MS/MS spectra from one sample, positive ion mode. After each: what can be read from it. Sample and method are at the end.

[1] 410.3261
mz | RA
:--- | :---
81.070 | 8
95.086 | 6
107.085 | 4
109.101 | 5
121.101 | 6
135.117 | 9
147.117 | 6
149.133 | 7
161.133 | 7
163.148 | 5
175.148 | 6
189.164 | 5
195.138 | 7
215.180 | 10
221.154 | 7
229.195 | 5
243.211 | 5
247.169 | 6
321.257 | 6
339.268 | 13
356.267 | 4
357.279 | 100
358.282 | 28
Level 2: Deoxycholic acid | C24H40O4 | [M+NH4]+ | CC(CCC(=O)O)C1CCC2C3CCC4CC(O)CCC4(C)C3CC(O)C12C Could also be ChenoDeoxyCholic acid (CC(CCC(=O)O)C1CCC2C3C(O)CC4CC(O)CCC4(C)C3CCC12C). (Steroids and steroid derivatives). Eluted at 4.9 min.

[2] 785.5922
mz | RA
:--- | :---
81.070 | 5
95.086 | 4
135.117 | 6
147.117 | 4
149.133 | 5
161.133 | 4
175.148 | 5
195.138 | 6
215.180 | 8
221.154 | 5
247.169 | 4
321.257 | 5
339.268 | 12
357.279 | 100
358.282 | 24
The ion is C48H81O8+. Class: Steroids and steroid derivatives. Confidence 1.00. Eluted at 5.0 min.
Structure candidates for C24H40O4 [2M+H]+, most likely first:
  Hyodeoxycholic acid, CC(CCC(=O)O)C1CCC2C3CC(O)C4CC(O)CCC4(C)C3CCC12C, p=0.30
  ChenoDeoxyCholic acid, CC(CCC(=O)O)C1CCC2C3C(O)CC4CC(O)CCC4(C)C3CCC12C, p=0.12
  CC(CCC(=O)O)C1CCC2C3CCC4CC(O)CCC4(C)C3C(O)CC12C, p=0.04
  not listed, p=0.54

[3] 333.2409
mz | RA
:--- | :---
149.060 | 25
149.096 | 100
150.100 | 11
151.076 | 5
The ion is C21H33O3+. Confidence 1.00. Eluted at 5.0 min.

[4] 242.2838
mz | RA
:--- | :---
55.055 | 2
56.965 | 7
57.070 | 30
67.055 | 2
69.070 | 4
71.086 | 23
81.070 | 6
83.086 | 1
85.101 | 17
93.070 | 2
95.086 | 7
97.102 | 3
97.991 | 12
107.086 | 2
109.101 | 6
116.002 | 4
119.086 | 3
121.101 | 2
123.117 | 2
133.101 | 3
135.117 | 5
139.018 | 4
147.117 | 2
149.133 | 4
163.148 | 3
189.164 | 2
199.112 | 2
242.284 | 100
The ion is C16H36N+. Class: Organonitrogen compounds. Confidence 0.99. Eluted at 5.0 min.

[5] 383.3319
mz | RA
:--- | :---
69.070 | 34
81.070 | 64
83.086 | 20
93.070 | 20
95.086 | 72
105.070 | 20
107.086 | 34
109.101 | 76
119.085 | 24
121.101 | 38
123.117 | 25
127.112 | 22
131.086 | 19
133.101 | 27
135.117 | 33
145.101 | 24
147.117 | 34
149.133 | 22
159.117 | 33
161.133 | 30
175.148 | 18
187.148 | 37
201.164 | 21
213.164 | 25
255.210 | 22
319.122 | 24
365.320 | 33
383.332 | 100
The ion is C27H43O+. Class: Steroids and steroid derivatives. Confidence 0.97. Eluted at 5.0 min.
Structure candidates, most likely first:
  CC(C)=CCCC(C)C1CCC2C3=CCC4CC(=O)CCC4(C)C3CCC21C as [M+H]+, p=0.21
  CC(C)C(=O)CCC(C)C1CCC2C3=CC=C4CCCCC4(C)C3CCC21C as [M+H]+, p=0.09
  24-oxocholesterol (LMST01010133), CC(C)C(=O)CCC(C)C1CCC2C3CC=C4CC(O)CCC4(C)C3CCC12C as [M+H-H2O]+, p=0.04
  not listed, p=0.66

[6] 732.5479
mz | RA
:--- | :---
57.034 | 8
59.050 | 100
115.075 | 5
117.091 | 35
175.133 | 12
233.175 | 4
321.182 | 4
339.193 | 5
Best structure, with high confidence: PPG (12), CC(O)COC(C)COC(C)COC(C)COC(C)COC(C)COC(C)COC(C)COC(C)COC(C)COC(C)COC(C)CO (C36H74O13, [M+NH4]+). Class: Organooxygen compounds. Confidence 0.95. Eluted at 5.0 min.
Structure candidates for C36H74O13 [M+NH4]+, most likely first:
  PPG (12), CC(O)COC(C)COC(C)COC(C)COC(C)COC(C)COC(C)COC(C)COC(C)COC(C)COC(C)COC(C)CO, p=0.95
  not listed, p=0.05

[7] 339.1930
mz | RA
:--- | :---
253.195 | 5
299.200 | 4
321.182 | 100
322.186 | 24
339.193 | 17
C20H28NaO3+; most likely C20H28O3 as [M+Na]+. No structure assigned. Confidence 0.92. Eluted at 5.0 min.
Structure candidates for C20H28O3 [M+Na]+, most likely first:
  CC(C)(O)c1ccc2c(c1)CCC1C(C)(C(=O)O)CCCC21C, p=0.47
  CC(C)c1ccc2c(c1)C(O)CC1C(C)(C(=O)O)CCCC21C, p=0.10
  not listed, p=0.43

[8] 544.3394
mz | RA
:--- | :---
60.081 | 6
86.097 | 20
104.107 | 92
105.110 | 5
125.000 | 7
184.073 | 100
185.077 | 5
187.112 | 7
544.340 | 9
LPC 20:4, C28H50NO7P, [M+H]+; lysophosphatidylcholine by its class-specific fragments. Eluted at 5.1 min.

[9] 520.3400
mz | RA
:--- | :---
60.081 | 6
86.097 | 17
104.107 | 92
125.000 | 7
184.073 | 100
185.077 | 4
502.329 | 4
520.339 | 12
LPC 18:2, C26H50NO7P, [M+H]+; lysophosphatidylcholine by its class-specific fragments. Eluted at 5.1 min.

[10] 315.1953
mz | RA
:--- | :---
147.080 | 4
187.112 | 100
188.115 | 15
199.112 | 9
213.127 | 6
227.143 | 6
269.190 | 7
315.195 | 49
1,4a-dimethyl-9-oxo-7-propan-2-yl-3,4,10,10a-tetrahydro-2H-phenanthrene-1-carboxylic acid, C20H26O3, [M+H]+, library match (level 2). SMILES CC(C)c1ccc2c(c1)C(=O)CC1C(C)(C(=O)O)CCCC21C. Class: Lipids and lipid-like molecules > Prenol lipids. Eluted at 5.1 min.

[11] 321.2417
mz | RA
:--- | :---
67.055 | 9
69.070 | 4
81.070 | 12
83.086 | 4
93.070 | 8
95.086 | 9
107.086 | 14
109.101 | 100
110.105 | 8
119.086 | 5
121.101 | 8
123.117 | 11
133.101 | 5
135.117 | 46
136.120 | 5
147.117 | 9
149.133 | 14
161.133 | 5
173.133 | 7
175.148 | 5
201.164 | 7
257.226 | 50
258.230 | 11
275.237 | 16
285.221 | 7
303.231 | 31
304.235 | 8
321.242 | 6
The ion is C20H33O3+. Class: Prenol lipids. Confidence 1.00. Eluted at 5.1 min.

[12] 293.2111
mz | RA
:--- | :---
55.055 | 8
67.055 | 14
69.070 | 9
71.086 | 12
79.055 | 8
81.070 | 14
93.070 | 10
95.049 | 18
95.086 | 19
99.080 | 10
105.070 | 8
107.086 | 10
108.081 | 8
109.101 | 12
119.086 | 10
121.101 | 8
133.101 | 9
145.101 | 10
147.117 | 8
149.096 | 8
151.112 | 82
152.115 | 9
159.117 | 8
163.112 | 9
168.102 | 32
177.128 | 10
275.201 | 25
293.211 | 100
The ion is C18H29O3+. Class: Fatty Acyls. Confidence 1.00. Eluted at 5.1 min.

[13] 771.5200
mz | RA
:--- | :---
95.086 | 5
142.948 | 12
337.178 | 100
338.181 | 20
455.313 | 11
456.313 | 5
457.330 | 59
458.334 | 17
No confident match or formula. Eluted at 5.1 min.

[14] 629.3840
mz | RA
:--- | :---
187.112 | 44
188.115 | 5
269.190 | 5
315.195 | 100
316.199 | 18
The ion is C40H53O6+. Class: Prenol lipids. Confidence 0.96. Eluted at 5.1 min.

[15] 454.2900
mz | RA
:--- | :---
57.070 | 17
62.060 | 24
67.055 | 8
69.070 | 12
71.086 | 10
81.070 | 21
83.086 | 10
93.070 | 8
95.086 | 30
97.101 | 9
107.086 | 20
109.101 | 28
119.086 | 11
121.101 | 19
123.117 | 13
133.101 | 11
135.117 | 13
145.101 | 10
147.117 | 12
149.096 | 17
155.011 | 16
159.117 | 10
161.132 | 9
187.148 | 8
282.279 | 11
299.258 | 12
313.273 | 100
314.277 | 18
lysophosphatidylethanolamine; LPE 16:0; C21H44NO7P; [M+H]+. Eluted at 5.1 min.

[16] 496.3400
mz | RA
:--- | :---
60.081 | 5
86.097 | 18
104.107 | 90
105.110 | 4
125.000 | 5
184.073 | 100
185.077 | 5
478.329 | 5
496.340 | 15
Lipid: LPC 16:0 (C24H50NO7P, [M+H]+). Eluted at 5.1 min.

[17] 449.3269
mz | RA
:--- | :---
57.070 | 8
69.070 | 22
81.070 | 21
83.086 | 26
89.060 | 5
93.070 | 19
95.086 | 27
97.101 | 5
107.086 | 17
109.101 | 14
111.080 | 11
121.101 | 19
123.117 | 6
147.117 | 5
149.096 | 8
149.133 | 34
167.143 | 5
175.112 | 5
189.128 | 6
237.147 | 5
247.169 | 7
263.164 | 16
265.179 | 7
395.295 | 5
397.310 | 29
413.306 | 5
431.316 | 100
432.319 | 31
The ion is C27H45O5+. Another ion of the same compound would help confirm this. Confidence 0.91. Eluted at 5.2 min.

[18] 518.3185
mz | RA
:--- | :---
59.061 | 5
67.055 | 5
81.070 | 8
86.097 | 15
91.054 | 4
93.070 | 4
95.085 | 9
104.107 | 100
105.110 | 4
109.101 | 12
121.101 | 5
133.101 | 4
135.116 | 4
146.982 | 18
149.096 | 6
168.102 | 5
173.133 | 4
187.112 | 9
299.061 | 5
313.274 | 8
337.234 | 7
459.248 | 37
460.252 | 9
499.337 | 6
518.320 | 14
[M+Na]+ of C24H50NO7P. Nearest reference: LPC 16:0; the fit is partial. Compound class: lysophosphatidylcholine. Eluted at 5.2 min.

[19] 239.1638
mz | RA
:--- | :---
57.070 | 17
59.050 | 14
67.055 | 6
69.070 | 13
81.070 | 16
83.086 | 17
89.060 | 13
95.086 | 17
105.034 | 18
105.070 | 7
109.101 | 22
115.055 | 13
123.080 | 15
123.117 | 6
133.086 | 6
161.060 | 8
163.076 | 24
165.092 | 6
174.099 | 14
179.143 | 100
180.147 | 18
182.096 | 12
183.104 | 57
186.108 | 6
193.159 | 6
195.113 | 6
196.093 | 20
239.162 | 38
The ion is C14H23O3+. Confidence 0.97. Eluted at 5.2 min.
Structure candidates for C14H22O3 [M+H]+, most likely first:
  methyl 2-(2-methyl-5-oxo-4-pentylcyclopenten-1-yl)acetate, CCCCCC1CC(C)=C(CC(=O)OC)C1=O, p=0.14
  methyl 2-methyl-4-oxo-6-pentylcyclohex-2-ene-1-carboxylate, CCCCCC1CC(=O)C=C(C)C1C(=O)OC, p=0.12
  CC=CC1(C(=O)OC)C(=O)CCCC1CCC, p=0.07
  not listed, p=0.67

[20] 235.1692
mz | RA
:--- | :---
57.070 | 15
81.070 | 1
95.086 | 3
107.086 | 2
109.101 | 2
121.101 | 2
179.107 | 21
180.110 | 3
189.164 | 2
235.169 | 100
The ion is C15H23O2+. Confidence 1.00. Eluted at 5.2 min.

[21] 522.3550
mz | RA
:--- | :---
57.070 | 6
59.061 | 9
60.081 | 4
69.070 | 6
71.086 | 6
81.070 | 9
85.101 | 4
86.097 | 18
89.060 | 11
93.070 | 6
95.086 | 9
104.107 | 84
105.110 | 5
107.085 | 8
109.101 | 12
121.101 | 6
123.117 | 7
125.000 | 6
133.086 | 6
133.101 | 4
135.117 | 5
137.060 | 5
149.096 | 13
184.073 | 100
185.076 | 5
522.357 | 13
LPC 18:1, C26H52NO7P, [M+H]+; lysophosphatidylcholine by its class-specific fragments. Eluted at 5.2 min.

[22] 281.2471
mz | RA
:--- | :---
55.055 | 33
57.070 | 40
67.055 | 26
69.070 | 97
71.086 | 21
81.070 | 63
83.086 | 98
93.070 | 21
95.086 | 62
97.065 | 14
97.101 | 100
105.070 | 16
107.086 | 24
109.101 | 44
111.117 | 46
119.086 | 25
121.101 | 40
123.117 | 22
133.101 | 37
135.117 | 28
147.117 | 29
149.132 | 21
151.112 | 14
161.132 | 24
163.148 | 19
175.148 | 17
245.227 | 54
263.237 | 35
The ion is C18H33O2+. Class: Fatty Acyls. Confidence 1.00. Eluted at 5.3 min.

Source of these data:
Sample origin: Rattus norvegicus
Mass spectrometer: Q Exactive
Sample: material: feces
Data set: ONR RatStudy
Keywords: Sleep Deprivation
